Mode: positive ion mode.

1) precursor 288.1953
57.0701   17 (C4H9+)
70.0652   5 (C4H8N+)
71.0856   16 (C5H11+)
85.1012   10 (C6H13+)
86.0601   85 (C4H8NO+)
88.0757   26 (C4H10NO+)
99.0805   6 (C6H11O+ loss of C12H15NO)
106.0863   100 (C4H12NO2+ loss of C14H14)
116.1071   5 (C6H14NO+ loss of C12H12O)
119.0856   6 (C9H11+ loss of C9H15NO2)
145.1012   65 (C11H13+ loss of C7H13NO2)
288.1947   7 (precursor)
Interpretation: Best ion formula, uncertain: C18H26NO2+. It comes off at 17.4 min.

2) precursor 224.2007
55.0545   9 (C4H7+ loss of C10H19NO)
57.0701   7 (C4H9+ loss of C10H17NO)
67.0544   23 (C5H7+ loss of C9H19NO)
69.0700   25 (C5H9+ loss of C9H17NO)
71.0492   7 (C4H7O+ loss of C10H19N)
81.0700   37 (C6H9+ loss of C8H17NO)
83.0856   23 (C6H11+ loss of C8H15NO)
85.0649   11 (C5H9O+ loss of C9H17N)
91.0543   7 (C7H7+ loss of C7H19NO)
93.0701   12 (C7H9+ loss of C7H17NO)
95.0857   48 (C7H11+ loss of C7H15NO)
97.0648   10 (C6H9O+ loss of C8H17N)
97.1014   17 (C7H13+ loss of C7H13NO)
100.0758   12 (C5H10NO+ loss of C9H16)
107.0856   21 (C8H11+ loss of C6H15NO)
109.1013   67 (C8H13+ loss of C6H13NO)
111.0807   9 (C7H11O+ loss of C7H15N)
114.0916   18 (C6H12NO+ loss of C8H14)
119.0856   20 (C9H11+ loss of C5H15NO)
121.1014   15 (C9H13+ loss of C5H13NO)
123.0805   10 (C8H11O+ loss of C6H15N)
123.1169   41 (C9H15+ loss of C5H11NO)
125.0962   8 (C8H13O+ loss of C6H13N)
126.0913   8 (C7H12NO+ loss of C7H14)
128.1071   12 (C7H14NO+ loss of C7H12)
133.1014   30
137.0962   11 (C9H13O+ loss of C5H13N)
140.1072   6 (C8H14NO+ loss of C6H12)
147.1170   21 (C11H15+ loss of C3H11NO)
149.1325   11 (C11H17+ loss of C3H9NO)
161.1324   7 (C12H17+ loss of C2H9NO)
163.1480   12 (C12H19+ loss of C2H7NO)
165.1639   26 (C12H21+ loss of C2H5NO)
189.1640   100 (C14H21+ loss of H2O + NH3)
207.1746   66 (C14H23O+ loss of NH3)
224.2009   81 (precursor)
Interpretation: Ion formula C14H26NO+; adduct and structure open. It comes off at 17.3 min.

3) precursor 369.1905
147.1170   12 (C11H15+)
159.1169   4 (C12H15+)
175.1120   30 (C12H15O+ loss of C7H14O6)
203.1069   100 (C13H15O2+ loss of C6H14O5)
231.1018   18
231.1378   5 (C15H19O2+ loss of C4H10O5)
235.1330   13 (C14H19O3+ loss of C5H10O4)
249.1486   14 (C15H21O3+ loss of C4H8O4)
263.1281   16 (C15H19O4+ loss of C4H10O3)
277.1436   13 (C16H21O4+ loss of C3H8O3)
Interpretation: C19H29O7+; most likely C19H28O7 as [M+H]+. No structure assigned. It comes off at 17.8 min.

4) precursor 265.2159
69.0700   23 (C5H9+ loss of C12H20O2)
81.0700   19 (C6H9+ loss of C11H20O2)
83.0856   13 (C6H11+ loss of C11H18O2)
95.0857   34 (C7H11+ loss of C10H18O2)
97.0650   15 (C6H9O+ loss of C11H20O)
97.1013   18 (C7H13+ loss of C10H16O2)
107.0857   18 (C8H11+ loss of C9H18O2)
109.1013   60 (C8H13+ loss of C9H16O2)
111.0805   13 (C7H11O+ loss of C10H18O)
111.1169   12 (C8H15+ loss of C9H14O2)
121.1013   33 (C9H13+ loss of C8H16O2)
123.0805   53 (C8H11O+ loss of C9H18O)
123.1169   21 (C9H15+ loss of C8H14O2)
125.0962   24 (C8H13O+ loss of C9H16O)
133.1013   12 (C10H13+ loss of C7H16O2)
135.1169   22 (C10H15+ loss of C7H14O2)
137.0963   61 (C9H13O+ loss of C8H16O)
137.1326   16 (C10H17+ loss of C7H12O2)
139.1119   13 (C9H15O+ loss of C8H14O)
149.1326   21 (C11H17+ loss of C6H12O2)
151.1119   24 (C10H15O+ loss of C7H14O)
151.1484   13 (C11H19+ loss of C6H10O2)
159.1170   15
163.1119   16 (C11H15O+ loss of C6H14O)
165.1278   12 (C11H17O+ loss of C6H12O)
177.1275   43 (C12H17O+ loss of C5H12O)
179.1433   18 (C12H19O+ loss of C5H10O)
187.1482   11 (C14H19+ loss of C3H10O2)
189.1640   21 (C14H21+ loss of C3H8O2)
191.1434   12 (C13H19O+ loss of C4H10O)
205.1229   19
205.1590   15 (C14H21O+ loss of C3H8O)
229.1953   17 (C17H25+ loss of 2 H2O)
247.1692   14
247.2056   25 (C17H27O+ loss of H2O)
265.2159   100 (precursor)
Interpretation: Ion formula C17H29O2+; adduct and structure open. It comes off at 17.9 min.

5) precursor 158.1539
57.0701   3 (C4H9+ loss of C5H11NO)
71.0856   2 (C5H11+ loss of C4H9NO)
74.0601   3 (C3H8NO+ loss of C6H12)
81.0700   1 (C6H9+ loss of C3H11NO)
88.0758   14 (C4H10NO+ loss of C5H10)
100.0756   1 (C5H10NO+ loss of C4H10)
102.0915   7 (C5H12NO+ loss of C4H8)
116.1071   1 (C6H14NO+ loss of C3H6)
158.1541   100 (precursor)
Interpretation: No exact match. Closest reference: Perlargonic acid, CCCCCCCCC(=O)O ([M+H]+ 159.1380), shifted by -0.9840 (+HN -O). Ion C9H20NO+, neutral C9H19NO. Likely change: O replaced by NH (such as acid to amide). Treat the relationship as a lead only. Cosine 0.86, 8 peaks. It comes off at 17.4 min.

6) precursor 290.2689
56.0497   4 (C3H6N+)
57.0701   2 (C4H9+)
58.0654   4 (C3H8N+)
71.0856   1 (C5H11+)
74.0601   8 (C3H8NO+)
86.0602   2 (C4H8NO+)
88.0758   2 (C4H10NO+)
118.0863   3 (C5H12NO2+ loss of C11H24O)
122.0813   10 (C4H12NO3+ loss of C12H24)
242.2479   32 (C15H32NO+ loss of CH4O2)
272.2585   2 (C16H34NO2+ loss of H2O)
290.2689   100 (precursor)
Interpretation: C16H36NO3+; most likely C16H35NO3 as [M+H]+. No structure assigned. Likely class: Organonitrogen compounds. It comes off at 17.5 min.
Possible structures for C16H35NO3 [M+H]+ (probability): N,N-bis(2-hydroxyethyl)dodecan-1-amine oxide, CCCCCCCCCCCC[N+]([O-])(CCO)CCO, p=0.49 | other, p=0.51

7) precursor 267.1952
55.0545   10 (C4H7+)
57.0337   9 (C3H5O+)
57.0702   14 (C4H9+)
67.0544   11 (C5H7+)
69.0700   19 (C5H9+ loss of C11H18O3)
71.0493   12 (C4H7O+ loss of C12H20O2)
81.0700   29 (C6H9+ loss of C10H18O3)
83.0856   16 (C6H11+ loss of C10H16O3)
85.0650   22 (C5H9O+ loss of C11H18O2)
93.0701   25 (C7H9+ loss of C9H18O3)
95.0494   31 (C6H7O+ loss of C10H20O2)
95.0857   29 (C7H11+ loss of C9H16O3)
97.0650   12 (C6H9O+ loss of C10H18O2)
97.1014   16 (C7H13+ loss of C9H14O3)
99.0807   12 (C6H11O+ loss of C10H16O2)
105.0701   9 (C8H9+ loss of C8H18O3)
107.0857   27 (C8H11+ loss of C8H16O3)
109.0650   17 (C7H9O+ loss of C9H18O2)
109.1014   27 (C8H13+ loss of C8H14O3)
111.0806   9
119.0857   15 (C9H11+ loss of C7H16O3)
121.1013   22 (C9H13+ loss of C7H14O3)
123.0805   23 (C8H11O+ loss of C8H16O2)
123.1170   12 (C9H15+ loss of C7H12O3)
125.0965   8 (C8H13O+ loss of C8H14O2)
133.1014   18 (C10H13+ loss of C6H14O3)
135.1170   14 (C10H15+ loss of C6H12O3)
137.0963   24 (C9H13O+ loss of C7H14O2)
147.1170   16 (C11H15+ loss of C5H12O3)
149.1327   9 (C11H17+ loss of C5H10O3)
151.1120   15 (C10H15O+ loss of C6H12O2)
179.1070   10
193.1224   8
207.1746   16
249.1850   92 (C16H25O2+ loss of H2O)
267.1957   100 (precursor)
Interpretation: Level 3: related to FA 18:3;O, with -C2H4 (-28.0313 Da). So [M+H]+ of C16H26O3. Reads as C2H4 fewer (chain two carbons shorter). The scaffold is a hypothesis. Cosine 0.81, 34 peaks. It comes off at 17.6 min.

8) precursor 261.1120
81.0701   29 (C6H9+ loss of C9H8O4)
93.0700   29 (C7H9+ loss of C8H8O4)
95.0858   34 (C7H11+ loss of C8H6O4)
105.0337   100 (C7H5O+ loss of C8H12O3)
107.0857   36 (C8H11+ loss of C7H6O4)
109.1014   29 (C8H13+ loss of C7H4O4)
121.1013   38 (C9H13+ loss of C6H4O4)
131.0855   22 (C10H11+ loss of C5H6O4)
133.1015   25 (C10H13+ loss of C5H4O4)
135.1170   30
145.1016   41 (C11H13+ loss of C4H4O4)
147.1169   25 (C11H15+ loss of C4H2O4)
149.1330   25
155.0855   38 (C12H11+ loss of C3H6O4)
157.1013   58 (C12H13+ loss of C3H4O4)
159.0441   33 (C10H7O2+ loss of C5H10O2)
159.1171   30 (C12H15+ loss of C3H2O4)
161.1325   23 (C12H17+ loss of C3O4)
173.0966   28 (C12H13O+ loss of C3H4O3)
173.1327   41 (C13H17+ loss of C2O4)
183.0807   35 (C13H11O+ loss of C2H6O3)
187.1118   23 (C13H15O+ loss of C2H2O3)
187.1483   35
201.0912   99 (C13H13O2+ loss of C2H4O2)
201.1276   45
201.1638   33
203.1431   33
215.1065   21 (C14H15O2+ loss of CH2O2)
215.1435   40
215.1796   26
219.1019   34 (C13H15O3+ loss of C2H2O)
229.0863   49 (C14H13O3+ loss of CH4O)
243.1382   45
243.1746   52
243.2119   25
261.1108   74 (precursor)
Interpretation: Ion formula C15H17O4+; adduct and structure open. It comes off at 17.2 min.

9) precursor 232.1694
86.0601   5 (C4H8NO+ loss of C11H14)
98.0602   8 (C5H8NO+ loss of C10H14)
100.0758   1 (C5H10NO+ loss of C10H12)
105.0336   7 (C7H5O+ loss of C8H17N)
119.0857   13 (C9H11+ loss of C6H11NO)
126.0915   11 (C7H12NO+ loss of C8H10)
147.1170   2 (C11H15+ loss of C4H7NO)
203.0731   1
204.0810   6
222.0914   1
232.1696   100 (precursor)
Interpretation: C15H22NO+; most likely C15H21NO as [M+H]+. No structure assigned. Likely class: Benzene and substituted derivatives. It comes off at 17.9 min.

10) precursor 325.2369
69.0700   15 (C5H9+)
81.0700   12 (C6H9+)
83.0856   9 (C6H11+)
95.0857   21 (C7H11+)
97.1013   13 (C7H13+)
105.0337   17 (C7H5O+)
107.0856   11 (C8H11+)
109.1013   28 (C8H13+)
111.0805   10 (C7H11O+)
113.0599   17 (C6H9O2+)
119.0856   10 (C9H11+)
121.1014   28 (C9H13+)
123.0805   10 (C8H11O+)
123.1169   13 (C9H15+)
133.1012   9 (C10H13+ loss of C9H20O4)
135.1167   11 (C10H15+ loss of C9H18O4)
137.0962   40 (C9H13O+ loss of C10H20O3)
137.1326   11 (C10H17+ loss of C9H16O4)
142.9387   9
151.1121   17 (C10H15O+ loss of C9H18O3)
151.1483   58 (C11H19+ loss of C8H14O4)
155.1069   17 (C9H15O2+ loss of C10H18O2)
161.1328   12 (C12H17+ loss of C7H16O4)
177.1276   31 (C12H17O+ loss of C7H16O3)
179.1433   18 (C12H19O+ loss of C7H14O3)
195.1382   16 (C12H19O2+ loss of C7H14O2)
243.2112   8 (C18H27+ loss of CH6O4)
261.2214   68 (C18H29O+ loss of CH2O2 + H2O)
271.2056   25 (C19H27O+ loss of 3 H2O)
279.1761   19
279.2316   22 (C18H31O2+ loss of CH2O2)
289.2163   100 (C19H29O2+ loss of 2 H2O)
307.1715   31
307.2065   8
307.2265   15 (C19H31O3+ loss of H2O)
325.2350   12 (precursor)
Interpretation: Ion formula C19H33O4+; adduct and structure open. It comes off at 17.6 min.

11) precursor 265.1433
69.0337   10 (C4H5O+ loss of C11H16O3)
69.0700   5 (C5H9+ loss of C10H12O4)
95.0857   4 (C7H11+ loss of C8H10O4)
109.1014   5 (C8H13+ loss of C7H8O4)
119.0858   5 (C9H11+ loss of C6H10O4)
121.1014   6 (C9H13+ loss of C6H8O4)
135.0806   7 (C9H11O+ loss of C6H10O3)
149.0964   5 (C10H13O+ loss of C5H8O3)
149.1327   9 (C11H17+ loss of C4H4O4)
159.1171   12 (C12H15+ loss of C3H6O4)
177.1277   100 (C12H17O+ loss of C3H4O3)
187.1121   13 (C13H15O+ loss of C2H6O3)
205.1226   98 (C13H17O2+ loss of C2H4O2)
219.1382   4 (C14H19O2+ loss of CH2O2)
233.1175   6 (C14H17O3+ loss of CH4O)
237.1487   8 (C14H21O3+ loss of CO)
265.1426   13 (precursor)
Interpretation: Ion formula C15H21O4+; adduct and structure open. Likely class: Prenol lipids. It comes off at 17.5 min.

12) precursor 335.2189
111.0054   7 (C3H4NaO3+)
247.2033   54 (C15H28NaO+ loss of C3H4O3)
273.2188   17 (C17H30NaO+ loss of CH2O3)
289.2139   7 (C17H30NaO2+ loss of CH2O2)
317.2088   60 (C18H30NaO3+ loss of H2O)
335.2191   100 (precursor)
Interpretation: C18H32NaO4+; most likely C18H32O4 as [M+Na]+. No structure assigned. It comes off at 17.8 min.

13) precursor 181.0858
93.0700   33 (C7H9+ loss of C3H4O3)
105.0700   20 (C8H9+ loss of C2H4O3)
107.0856   42 (C8H11+ loss of C2H2O3)
121.0649   100 (C8H9O+ loss of C2H4O2)
135.0805   9 (C9H11O+ loss of CH2O2)
139.0754   4 (C8H11O2+ loss of C2H2O)
149.0235   8
149.0598   50 (C9H9O2+ loss of CH4O)
163.0390   5
181.0860   12 (precursor)
Interpretation: Ion formula C10H13O3+; adduct and structure open. It comes off at 17.4 min.

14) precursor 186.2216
57.0701   62 (C4H9+ loss of C8H19N)
71.0856   47 (C5H11+ loss of C7H17N)
85.1013   24 (C6H13+ loss of C6H15N)
158.1046   3
186.2218   100 (precursor)
Interpretation: Ion formula C12H28N+; adduct and structure open. Likely class: Organonitrogen compounds. It comes off at 17.6 min.

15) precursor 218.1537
69.0700   7 (C5H9+ loss of C9H11NO)
84.0808   2 (C5H10N+ loss of C9H10O)
112.0759   27 (C6H10NO+ loss of C8H10)
119.0857   9 (C9H11+ loss of C5H9NO)
156.0742   1
157.1015   3 (C12H13+ loss of C2H7NO)
159.1170   2 (C12H15+ loss of C2H5NO)
173.1328   5 (C13H17+ loss of CH3NO)
183.1170   2 (C14H15+ loss of H2O + NH3)
201.1277   24 (C14H17O+ loss of NH3)
218.1541   100 (precursor)
Interpretation: C14H20NO+; most likely C14H19NO as [M+H]+. No structure assigned. It comes off at 17.8 min.

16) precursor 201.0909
79.0543   4 (C6H7+ loss of C7H6O2)
91.0543   5 (C7H7+ loss of C6H6O2)
105.0336   13 (C7H5O+ loss of C6H8O)
129.0699   24 (C10H9+ loss of C3H4O2)
141.0547   9
142.0778   5
145.1013   7 (C11H13+ loss of C2O2)
155.0856   100 (C12H11+ loss of CH2O2)
157.1013   34 (C12H13+ loss of CO2)
159.0806   5 (C11H11O+ loss of C2H2O)
159.1169   5
173.0963   15 (C12H13O+ loss of CO)
183.0806   52 (C13H11O+ loss of H2O)
201.0912   57 (precursor)
Interpretation: Ion formula C13H13O2+; adduct and structure open. It comes off at 17.2 min.

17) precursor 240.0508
155.0858   14
165.9782   32 (C7H4NS2+ loss of C4H10O)
183.9888   100 (C7H6NOS2+ loss of C4H8)
198.0043   5 (C8H8NOS2+ loss of C3H6)
Interpretation: C11H14NOS2+; most likely C11H13NOS2 as [M+H]+. No structure assigned. Likely class: Benzothiazoles. It comes off at 17.3 min.

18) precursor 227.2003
57.0702   49 (C4H9+ loss of C10H18O2)
69.0700   71 (C5H9+ loss of C9H18O2)
81.0701   49 (C6H9+ loss of C8H18O2)
83.0856   42 (C6H11+ loss of C8H16O2)
85.0648   22 (C5H9O+ loss of C9H18O)
90.9768   86
93.0700   49 (C7H9+ loss of C7H18O2)
95.0857   74 (C7H11+ loss of C7H16O2)
97.1014   23 (C7H13+ loss of C7H14O2)
100.1123   47
102.1279   29
107.0858   44 (C8H11+ loss of C6H16O2)
109.1014   72 (C8H13+ loss of C6H14O2)
111.1171   28 (C8H15+ loss of C6H12O2)
121.0651   45
121.1015   67 (C9H13+ loss of C5H14O2)
123.0805   33 (C8H11O+ loss of C6H16O)
123.1169   100 (C9H15+ loss of C5H12O2)
125.0963   21 (C8H13O+ loss of C6H14O)
135.1168   49
143.0857   25
149.0602   28
149.1329   28 (C11H17+ loss of C3H10O2)
151.1484   95 (C11H19+ loss of C3H8O2)
157.1013   57
171.0808   26
171.1171   89
181.1014   37
185.0963   46
185.1330   46
191.1797   42 (C14H23+ loss of 2 H2O)
199.1121   80
199.1486   29
209.0964   65
209.1331   48
227.2005   48 (precursor)
Interpretation: Ion formula C14H27O2+; adduct and structure open. It comes off at 17.8 min.

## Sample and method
Acquired on: Q Exactive HF
Study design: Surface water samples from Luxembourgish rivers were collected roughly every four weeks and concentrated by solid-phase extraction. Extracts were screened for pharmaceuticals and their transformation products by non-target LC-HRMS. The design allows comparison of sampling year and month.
Method: LC-HRMS Q Exactive HF, positive mode
Setting: river, Luxembourg monitoring
Extract: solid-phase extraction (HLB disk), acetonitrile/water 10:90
Material: river surface water
Project: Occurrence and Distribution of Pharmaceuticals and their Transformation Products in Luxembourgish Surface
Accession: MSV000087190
